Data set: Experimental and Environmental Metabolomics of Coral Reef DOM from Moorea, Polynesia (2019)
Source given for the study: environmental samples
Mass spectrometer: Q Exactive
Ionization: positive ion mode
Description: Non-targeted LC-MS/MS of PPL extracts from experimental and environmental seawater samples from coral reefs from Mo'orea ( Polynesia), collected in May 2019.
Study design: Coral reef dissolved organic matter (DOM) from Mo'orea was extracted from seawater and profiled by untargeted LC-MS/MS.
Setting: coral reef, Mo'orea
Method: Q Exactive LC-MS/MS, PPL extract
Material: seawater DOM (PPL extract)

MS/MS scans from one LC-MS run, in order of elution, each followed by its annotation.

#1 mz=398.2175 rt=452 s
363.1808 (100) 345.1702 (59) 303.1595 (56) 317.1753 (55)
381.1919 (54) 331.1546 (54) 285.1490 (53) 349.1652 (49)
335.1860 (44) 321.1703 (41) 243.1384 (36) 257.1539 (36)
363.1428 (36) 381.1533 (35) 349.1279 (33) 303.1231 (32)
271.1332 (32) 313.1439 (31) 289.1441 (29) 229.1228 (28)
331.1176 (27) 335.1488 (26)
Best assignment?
C20H32NO7+; most likely C20H28O7 as [M+NH4]+. No structure assigned. Estimated probability 0.97.
Peak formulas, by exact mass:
m/z 257.1539 C17H21O2+
m/z 271.1332 C17H19O3+
m/z 285.1490 C18H21O3+
m/z 289.1441 C17H21O4+
m/z 303.1231 C17H19O5+ (loss of C3H13NO2)
m/z 303.1595 C18H23O4+ (loss of C2H9NO3)
m/z 313.1439 C19H21O4+ (loss of CH11NO3)
m/z 317.1753 C19H25O4+ (loss of CH7NO3)
m/z 321.1703 C18H25O5+ (loss of C2H7NO2)
m/z 331.1546 C19H23O5+ (loss of CH9NO2)
m/z 335.1488 C18H23O6+ (loss of C2H9NO)
m/z 335.1860 C19H27O5+ (loss of CH5NO2)
m/z 345.1702 C20H25O5+ (loss of 2 H2O + NH3)
m/z 349.1652 C19H25O6+ (loss of CH7NO)
m/z 363.1808 C20H27O6+ (loss of H2O + NH3)
m/z 381.1919 C20H29O7+ (loss of NH3)

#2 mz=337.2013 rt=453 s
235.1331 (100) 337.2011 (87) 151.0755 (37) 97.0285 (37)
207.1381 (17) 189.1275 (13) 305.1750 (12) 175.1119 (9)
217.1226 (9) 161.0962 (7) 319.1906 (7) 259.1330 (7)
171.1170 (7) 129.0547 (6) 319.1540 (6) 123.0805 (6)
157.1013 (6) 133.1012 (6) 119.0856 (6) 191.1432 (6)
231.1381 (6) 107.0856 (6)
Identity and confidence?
Ion formula C19H29O5+; adduct and structure open. Estimated probability 1.00.
Peak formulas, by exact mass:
m/z 97.0285 C5H5O2+
m/z 107.0856 C8H11+
m/z 119.0856 C9H11+
m/z 123.0805 C8H11O+
m/z 129.0547 C6H9O3+
m/z 151.0755 C9H11O2+
m/z 157.1013 C12H13+
m/z 161.0962 C11H13O+
m/z 171.1170 C13H15+
m/z 175.1119 C12H15O+
m/z 189.1275 C13H17O+
m/z 191.1432 C13H19O+
m/z 207.1381 C13H19O2+
m/z 217.1226 C14H17O2+
m/z 231.1381 C15H19O2+
m/z 235.1331 C14H19O3+
m/z 259.1330 C16H19O3+ (loss of C3H10O2)
m/z 305.1750 C18H25O4+ (loss of CH4O)
m/z 319.1906 C19H27O4+ (loss of H2O)
m/z 337.2011 C19H29O5+ (precursor)

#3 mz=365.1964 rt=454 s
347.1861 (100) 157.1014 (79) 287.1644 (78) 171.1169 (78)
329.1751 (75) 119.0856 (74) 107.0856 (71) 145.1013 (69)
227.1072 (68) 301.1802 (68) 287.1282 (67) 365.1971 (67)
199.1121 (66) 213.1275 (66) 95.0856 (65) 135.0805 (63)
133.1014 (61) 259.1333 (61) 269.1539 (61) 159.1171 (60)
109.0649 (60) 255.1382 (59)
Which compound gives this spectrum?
Ion formula C20H29O6+; adduct and structure open. Estimated probability 1.00.
Peak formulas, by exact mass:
m/z 95.0856 C7H11+
m/z 107.0856 C8H11+
m/z 109.0649 C7H9O+
m/z 119.0856 C9H11+
m/z 135.0805 C9H11O+
m/z 157.1014 C12H13+
m/z 159.1171 C12H15+
m/z 171.1169 C13H15+
m/z 199.1121 C14H15O+
m/z 213.1275 C15H17O+
m/z 255.1382 C17H19O2+
m/z 259.1333 C16H19O3+
m/z 269.1539 C18H21O2+ (loss of C2H8O4)
m/z 287.1282 C17H19O4+ (loss of C3H10O2)
m/z 287.1644 C18H23O3+ (loss of C2H6O3)
m/z 301.1802 C19H25O3+ (loss of CH2O2 + H2O)
m/z 329.1751 C20H25O4+ (loss of 2 H2O)
m/z 347.1861 C20H27O5+ (loss of H2O)
m/z 365.1971 C20H29O6+ (precursor)

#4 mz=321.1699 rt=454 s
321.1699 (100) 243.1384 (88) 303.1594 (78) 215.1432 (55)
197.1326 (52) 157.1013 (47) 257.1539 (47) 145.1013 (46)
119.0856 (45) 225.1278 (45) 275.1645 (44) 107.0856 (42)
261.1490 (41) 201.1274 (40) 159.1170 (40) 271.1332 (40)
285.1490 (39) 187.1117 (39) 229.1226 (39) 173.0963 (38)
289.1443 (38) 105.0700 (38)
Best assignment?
Ion formula C18H25O5+; adduct and structure open. Estimated probability 1.00.
Peak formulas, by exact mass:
m/z 105.0700 C8H9+
m/z 107.0856 C8H11+
m/z 119.0856 C9H11+
m/z 157.1013 C12H13+
m/z 159.1170 C12H15+
m/z 173.0963 C12H13O+
m/z 187.1117 C13H15O+
m/z 197.1326 C15H17+
m/z 201.1274 C14H17O+
m/z 215.1432 C15H19O+
m/z 225.1278 C16H17O+ (loss of C2H8O4)
m/z 229.1226 C15H17O2+ (loss of C3H8O3)
m/z 243.1384 C16H19O2+ (loss of C2H6O3)
m/z 257.1539 C17H21O2+ (loss of CH2O2 + H2O)
m/z 261.1490 C16H21O3+ (loss of C2H4O2)
m/z 271.1332 C17H19O3+ (loss of CH6O2)
m/z 275.1645 C17H23O3+ (loss of CH2O2)
m/z 285.1490 C18H21O3+ (loss of 2 H2O)
m/z 289.1443 C17H21O4+ (loss of CH4O)
m/z 303.1594 C18H23O4+ (loss of H2O)
m/z 321.1699 C18H25O5+ (precursor)

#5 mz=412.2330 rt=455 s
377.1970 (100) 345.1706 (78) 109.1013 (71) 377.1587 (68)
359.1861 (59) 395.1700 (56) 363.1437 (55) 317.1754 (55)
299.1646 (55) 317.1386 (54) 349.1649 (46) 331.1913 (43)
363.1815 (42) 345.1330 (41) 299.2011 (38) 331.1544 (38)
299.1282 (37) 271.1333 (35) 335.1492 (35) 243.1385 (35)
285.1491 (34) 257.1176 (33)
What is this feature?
C21H34NO7+; most likely C21H30O7 as [M+NH4]+. No structure assigned. Estimated probability 0.96.
Peak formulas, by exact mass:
m/z 109.1013 C8H13+
m/z 285.1491 C18H21O3+
m/z 299.1282 C18H19O4+
m/z 299.1646 C19H23O3+
m/z 299.2011 C20H27O2+
m/z 317.1386 C18H21O5+ (loss of C3H13NO2)
m/z 317.1754 C19H25O4+ (loss of C2H9NO3)
m/z 331.1544 C19H23O5+ (loss of C2H11NO2)
m/z 331.1913 C20H27O4+ (loss of CH7NO3)
m/z 335.1492 C18H23O6+ (loss of C3H11NO)
m/z 345.1706 C20H25O5+ (loss of CH9NO2)
m/z 349.1649 C19H25O6+ (loss of C2H9NO)
m/z 359.1861 C21H27O5+ (loss of 2 H2O + NH3)
m/z 363.1815 C20H27O6+ (loss of CH7NO)
m/z 377.1970 C21H29O6+ (loss of H2O + NH3)

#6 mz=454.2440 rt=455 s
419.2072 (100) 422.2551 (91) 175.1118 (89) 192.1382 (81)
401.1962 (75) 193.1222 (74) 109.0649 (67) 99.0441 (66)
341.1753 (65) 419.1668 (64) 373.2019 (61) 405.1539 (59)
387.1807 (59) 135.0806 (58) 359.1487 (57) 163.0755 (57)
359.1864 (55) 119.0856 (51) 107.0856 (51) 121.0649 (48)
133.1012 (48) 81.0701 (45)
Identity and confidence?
Ion formula C23H36NO8+; adduct and structure open. Estimated probability 1.00.
Peak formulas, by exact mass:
m/z 81.0701 C6H9+
m/z 99.0441 C5H7O2+
m/z 107.0856 C8H11+
m/z 109.0649 C7H9O+
m/z 119.0856 C9H11+
m/z 121.0649 C8H9O+
m/z 135.0806 C9H11O+
m/z 163.0755 C10H11O2+
m/z 175.1118 C12H15O+
m/z 192.1382 C12H18NO+
m/z 193.1222 C12H17O2+
m/z 341.1753 C21H25O4+
m/z 359.1487 C20H23O6+ (loss of C3H13NO2)
m/z 359.1864 C21H27O5+ (loss of C2H9NO3)
m/z 373.2019 C22H29O5+ (loss of CH7NO3)
m/z 387.1807 C22H27O6+ (loss of CH9NO2)
m/z 401.1962 C23H29O6+ (loss of 2 H2O + NH3)
m/z 419.2072 C23H31O7+ (loss of H2O + NH3)

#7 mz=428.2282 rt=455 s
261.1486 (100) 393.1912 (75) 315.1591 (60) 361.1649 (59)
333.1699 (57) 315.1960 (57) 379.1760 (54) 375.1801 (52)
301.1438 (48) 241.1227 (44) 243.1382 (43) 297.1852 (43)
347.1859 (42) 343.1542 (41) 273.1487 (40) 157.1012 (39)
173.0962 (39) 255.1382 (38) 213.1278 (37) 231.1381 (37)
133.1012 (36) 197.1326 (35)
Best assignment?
C21H34NO8+; most likely C21H30O8 as [M+NH4]+. No structure assigned. Estimated probability 0.99.
Peak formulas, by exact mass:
m/z 157.1012 C12H13+
m/z 173.0962 C12H13O+
m/z 197.1326 C15H17+
m/z 213.1278 C15H17O+
m/z 231.1381 C15H19O2+
m/z 261.1486 C16H21O3+
m/z 297.1852 C20H25O2+
m/z 301.1438 C18H21O4+
m/z 315.1591 C19H23O4+
m/z 315.1960 C20H27O3+
m/z 333.1699 C19H25O5+ (loss of C2H9NO3)
m/z 343.1542 C20H23O5+ (loss of CH11NO3)
m/z 347.1859 C20H27O5+ (loss of CH7NO3)
m/z 361.1649 C20H25O6+ (loss of CH9NO2)
m/z 375.1801 C21H27O6+ (loss of 2 H2O + NH3)
m/z 379.1760 C20H27O7+ (loss of CH7NO)
m/z 393.1912 C21H29O7+ (loss of H2O + NH3)

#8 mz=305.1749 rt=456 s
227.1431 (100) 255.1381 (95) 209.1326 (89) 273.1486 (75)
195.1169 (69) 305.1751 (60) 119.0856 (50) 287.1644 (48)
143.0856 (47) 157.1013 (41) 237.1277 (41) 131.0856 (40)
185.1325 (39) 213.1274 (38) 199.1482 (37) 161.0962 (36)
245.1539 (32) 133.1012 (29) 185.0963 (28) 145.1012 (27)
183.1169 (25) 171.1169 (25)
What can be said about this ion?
Ion formula C18H25O4+; adduct and structure open. Estimated probability 1.00.
Peak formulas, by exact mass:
m/z 119.0856 C9H11+
m/z 131.0856 C10H11+
m/z 143.0856 C11H11+
m/z 157.1013 C12H13+
m/z 161.0962 C11H13O+
m/z 171.1169 C13H15+
m/z 183.1169 C14H15+
m/z 185.0963 C13H13O+
m/z 185.1325 C14H17+
m/z 195.1169 C15H15+
m/z 199.1482 C15H19+
m/z 209.1326 C16H17+ (loss of C2H8O4)
m/z 213.1274 C15H17O+ (loss of C3H8O3)
m/z 227.1431 C16H19O+ (loss of C2H6O3)
m/z 237.1277 C17H17O+ (loss of CH8O3)
m/z 245.1539 C16H21O2+ (loss of C2H4O2)
m/z 255.1381 C17H19O2+ (loss of CH6O2)
m/z 273.1486 C17H21O3+ (loss of CH4O)
m/z 287.1644 C18H23O3+ (loss of H2O)
m/z 305.1751 C18H25O4+ (precursor)

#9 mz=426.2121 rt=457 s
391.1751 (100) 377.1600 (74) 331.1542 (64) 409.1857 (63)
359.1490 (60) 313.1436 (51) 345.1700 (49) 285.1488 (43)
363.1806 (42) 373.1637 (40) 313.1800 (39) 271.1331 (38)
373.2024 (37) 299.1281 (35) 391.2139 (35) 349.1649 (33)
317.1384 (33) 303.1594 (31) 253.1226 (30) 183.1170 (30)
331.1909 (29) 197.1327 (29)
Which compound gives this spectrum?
C21H32NO8+; most likely C21H28O8 as [M+NH4]+. No structure assigned. Estimated probability 0.97.
Peak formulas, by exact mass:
m/z 183.1170 C14H15+
m/z 197.1327 C15H17+
m/z 285.1488 C18H21O3+
m/z 299.1281 C18H19O4+
m/z 303.1594 C18H23O4+
m/z 313.1436 C19H21O4+
m/z 313.1800 C20H25O3+
m/z 317.1384 C18H21O5+
m/z 331.1542 C19H23O5+ (loss of C2H9NO3)
m/z 331.1909 C20H27O4+ (loss of CH5NO4)
m/z 345.1700 C20H25O5+ (loss of CH7NO3)
m/z 349.1649 C19H25O6+ (loss of C2H7NO2)
m/z 359.1490 C20H23O6+ (loss of CH9NO2)
m/z 363.1806 C20H27O6+ (loss of CH5NO2)
m/z 373.1637 C21H25O6+ (loss of 2 H2O + NH3)
m/z 377.1600 C20H25O7+ (loss of CH7NO)
m/z 391.1751 C21H27O7+ (loss of H2O + NH3)
m/z 409.1857 C21H29O8+ (loss of NH3)

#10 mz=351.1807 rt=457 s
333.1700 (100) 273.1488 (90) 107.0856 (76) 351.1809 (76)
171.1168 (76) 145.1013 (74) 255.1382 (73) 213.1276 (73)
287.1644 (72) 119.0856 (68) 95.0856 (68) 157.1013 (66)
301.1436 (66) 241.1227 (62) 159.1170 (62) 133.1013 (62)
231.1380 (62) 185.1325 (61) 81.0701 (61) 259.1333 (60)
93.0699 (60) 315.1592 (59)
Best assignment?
Ion formula C19H27O6+; adduct and structure open. Estimated probability 1.00.
Peak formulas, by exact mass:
m/z 81.0701 C6H9+
m/z 93.0699 C7H9+
m/z 95.0856 C7H11+
m/z 107.0856 C8H11+
m/z 119.0856 C9H11+
m/z 157.1013 C12H13+
m/z 159.1170 C12H15+
m/z 171.1168 C13H15+
m/z 185.1325 C14H17+
m/z 213.1276 C15H17O+
m/z 231.1380 C15H19O2+
m/z 241.1227 C16H17O2+
m/z 255.1382 C17H19O2+ (loss of C2H8O4)
m/z 259.1333 C16H19O3+ (loss of C3H8O3)
m/z 273.1488 C17H21O3+ (loss of C2H6O3)
m/z 287.1644 C18H23O3+ (loss of CH2O2 + H2O)
m/z 301.1436 C18H21O4+ (loss of CH6O2)
m/z 315.1592 C19H23O4+ (loss of 2 H2O)
m/z 333.1700 C19H25O5+ (loss of H2O)
m/z 351.1809 C19H27O6+ (precursor)

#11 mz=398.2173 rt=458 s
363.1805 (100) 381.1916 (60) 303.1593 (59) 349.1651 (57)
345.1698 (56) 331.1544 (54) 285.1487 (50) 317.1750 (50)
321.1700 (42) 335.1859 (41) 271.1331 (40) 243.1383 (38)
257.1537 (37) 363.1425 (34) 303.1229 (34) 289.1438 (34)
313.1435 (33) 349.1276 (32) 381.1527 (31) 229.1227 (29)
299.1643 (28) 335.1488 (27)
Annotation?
C20H32NO7+; most likely C20H28O7 as [M+NH4]+. No structure assigned. Estimated probability 0.96.
Peak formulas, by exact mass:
m/z 257.1537 C17H21O2+
m/z 271.1331 C17H19O3+
m/z 285.1487 C18H21O3+
m/z 289.1438 C17H21O4+
m/z 299.1643 C19H23O3+ (loss of CH9NO4)
m/z 303.1229 C17H19O5+ (loss of C3H13NO2)
m/z 303.1593 C18H23O4+ (loss of C2H9NO3)
m/z 313.1435 C19H21O4+ (loss of CH11NO3)
m/z 317.1750 C19H25O4+ (loss of CH7NO3)
m/z 321.1700 C18H25O5+ (loss of C2H7NO2)
m/z 331.1544 C19H23O5+ (loss of CH9NO2)
m/z 335.1488 C18H23O6+ (loss of C2H9NO)
m/z 335.1859 C19H27O5+ (loss of CH5NO2)
m/z 345.1698 C20H25O5+ (loss of 2 H2O + NH3)
m/z 349.1651 C19H25O6+ (loss of CH7NO)
m/z 363.1805 C20H27O6+ (loss of H2O + NH3)
m/z 381.1916 C20H29O7+ (loss of NH3)

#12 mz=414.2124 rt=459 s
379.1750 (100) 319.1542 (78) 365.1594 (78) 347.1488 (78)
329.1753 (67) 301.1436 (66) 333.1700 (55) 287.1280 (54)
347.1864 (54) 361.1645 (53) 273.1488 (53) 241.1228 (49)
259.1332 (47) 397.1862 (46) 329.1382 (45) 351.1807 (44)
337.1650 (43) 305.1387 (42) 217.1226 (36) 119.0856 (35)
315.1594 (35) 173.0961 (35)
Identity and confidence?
C20H32NO8+; most likely C20H28O8 as [M+NH4]+. No structure assigned. Estimated probability 0.98.
Peak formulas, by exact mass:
m/z 119.0856 C9H11+
m/z 173.0961 C12H13O+
m/z 217.1226 C14H17O2+
m/z 273.1488 C17H21O3+
m/z 287.1280 C17H19O4+
m/z 301.1436 C18H21O4+
m/z 305.1387 C17H21O5+
m/z 315.1594 C19H23O4+ (loss of CH9NO4)
m/z 319.1542 C18H23O5+ (loss of C2H9NO3)
m/z 329.1382 C19H21O5+ (loss of CH11NO3)
m/z 333.1700 C19H25O5+ (loss of CH7NO3)
m/z 337.1650 C18H25O6+ (loss of C2H7NO2)
m/z 347.1488 C19H23O6+ (loss of CH9NO2)
m/z 351.1807 C19H27O6+ (loss of CH5NO2)
m/z 361.1645 C20H25O6+ (loss of 2 H2O + NH3)
m/z 365.1594 C19H25O7+ (loss of CH7NO)
m/z 379.1750 C20H27O7+ (loss of H2O + NH3)
m/z 397.1862 C20H29O8+ (loss of NH3)
